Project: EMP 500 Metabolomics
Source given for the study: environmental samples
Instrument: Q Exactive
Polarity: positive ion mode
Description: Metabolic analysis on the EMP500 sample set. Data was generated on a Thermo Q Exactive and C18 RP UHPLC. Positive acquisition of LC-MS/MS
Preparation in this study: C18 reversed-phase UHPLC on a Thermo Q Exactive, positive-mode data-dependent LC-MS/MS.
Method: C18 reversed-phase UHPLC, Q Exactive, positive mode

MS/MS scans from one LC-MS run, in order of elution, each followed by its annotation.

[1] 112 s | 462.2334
89.060 = 6528 <C4H9O2+>; 90.063 = 1344; 111.044 = 839 <C6H7O2+>; 133.086 = 4614 <C6H13O3+>; 134.089 = 1652; 177.112 = 1106 <C8H17O4+>; 193.086 = 1273 <C11H13O3+>; 247.133 = 1985 <C15H19O3+>; 265.143 = 10000 <C15H21O4+>; 416.257 = 1420
Assignment: Likely formula C21H32O10 ([M+NH4]+, ion C21H36NO10+). Estimated probability 0.93.

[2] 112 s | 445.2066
111.044 = 1648 <C6H7O2+>; 147.080 = 665 <C10H11O+>; 159.117 = 707 <C12H15+>; 175.075 = 1111 <C11H11O2+>; 187.112 = 801 <C13H15O+>; 193.086 = 2310 <C11H13O3+>; 199.112 = 849 <C14H15O+>; 217.122 = 844 <C14H17O2+>; 247.133 = 2098 <C15H19O3+>; 265.143 = 10000 <C15H21O4+>
Assignment: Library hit: CC(C=CC1(O)C2(C)COC1(C)CC(OC1OC(CO)C(O)C(O)C1O)C2)=CC(=O)O; C21H32O10; [M+H]+. Isomers are not excluded.

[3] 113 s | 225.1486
99.044 = 7354 <C5H7O2+>; 107.086 = 3757 <C8H11+>; 119.086 = 6133 <C9H11+>; 121.101 = 6792 <C9H13+>; 123.080 = 10000 <C8H11O+>; 139.075 = 4272 <C8H11O2+ loss of C5H10O>; 149.096 = 8081 <C10H13O+ loss of C3H8O2>; 161.096 = 3760 <C11H13O+ loss of C2H8O2>; 161.132 = 4551 <C12H17+ loss of CH2O2 + H2O>; 207.137 = 7168 <C13H19O2+ loss of H2O>
Assignment: Likely formula C13H20O3 ([M+H]+, ion C13H21O3+). Estimated probability 0.72.

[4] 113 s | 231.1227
55.055 = 1776 <C4H7+>; 57.034 = 1271 <C3H5O+>; 69.070 = 1462 <C5H9+>; 83.086 = 10000 <C6H11+>; 111.080 = 5034 <C7H11O+>; 129.091 = 1132 <C7H13O2+>; 157.086 = 2690 <C8H13O3+ loss of C3H6O2>; 175.096 = 6782 <C8H15O4+ loss of C3H4O>; 213.112 = 2678 <C11H17O4+ loss of H2O>; 231.122 = 3848 <C11H19O5+ (precursor)>
Assignment: Likely formula C11H18O5 ([M+H]+, ion C11H19O5+). Estimated probability 0.88.
Chance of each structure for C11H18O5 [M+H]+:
8-(oxiran-2-ylmethoxy)-8-oxooctanoic acid, O=C(O)CCCCCCC(=O)OCC1CO1 (0.28)
something else (0.72)

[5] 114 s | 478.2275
69.034 = 3899 <C4H5O+>; 85.028 = 3406 <C4H5O2+>; 87.044 = 4460 <C4H7O2+>; 97.028 = 6357 <C5H5O2+>; 107.049 = 7539 <C7H7O+>; 115.039 = 10000 <C5H7O3+>; 133.049 = 7705 <C5H9O4+>; 149.060 = 3572 <C9H9O2+>; 149.096 = 3596 <C10H13O+>; 173.096 = 1626 <C12H13O+>
Assignment: Level 2: C21H32O11 | [M+NH4]+ | OC1C(OC(C)CCc2ccc(O)cc2)OC(COC2OCC(O)(CO)C2O)C(O)C1O Isomers are not excluded. Belongs to Lipids and lipid-like molecules > Fatty Acyls.

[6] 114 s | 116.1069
56.965 = 593; 57.034 = 289 <C3H5O+ loss of C3H9N>; 57.070 = 294 <C4H9+ loss of C2H5NO>; 69.034 = 521; 71.049 = 301 <C4H7O+ loss of C2H7N>; 71.086 = 1545 <C5H11+ loss of CH3NO>; 74.060 = 2262 <C3H8NO+ loss of C3H6>; 88.076 = 1470 <C4H10NO+ loss of C2H4>; 99.080 = 332 <C6H11O+ loss of NH3>; 116.107 = 10000 <C6H14NO+ (precursor)>
Assignment: The ion is C6H14NO+. Estimated probability 1.00.

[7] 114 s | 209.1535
71.049 = 7080 <C4H7O+>; 93.070 = 5737 <C7H9+>; 99.044 = 9849 <C5H7O2+>; 99.080 = 10000 <C6H11O+>; 109.101 = 4663 <C8H13+>; 119.085 = 4607 <C9H11+ loss of C4H10O2>; 133.101 = 8442 <C10H13+ loss of C3H8O2>; 151.112 = 7236 <C10H15O+ loss of C3H6O>; 153.091 = 6909 <C9H13O2+ loss of C4H8>; 173.132 = 4878 <C13H17+ loss of 2 H2O>
Assignment: The ion is C13H21O2+. Estimated probability 1.00.

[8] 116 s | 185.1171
71.049 = 4026 <C4H7O+>; 81.070 = 3059 <C6H9+>; 84.960 = 1843; 107.085 = 1746 <C8H11+ loss of C2H6O3>; 121.101 = 10000 <C9H13+ loss of CH2O2 + H2O>; 123.117 = 2798 <C9H15+ loss of CH2O3>; 125.060 = 2114 <C7H9O2+ loss of C3H8O>; 139.112 = 4155 <C9H15O+ loss of CH2O2>; 167.107 = 2551 <C10H15O2+ loss of H2O>; 185.117 = 1941 <C10H17O3+ (precursor)>
Assignment: Likely formula C10H16O3 ([M+H]+, ion C10H17O3+). Estimated probability 0.95.
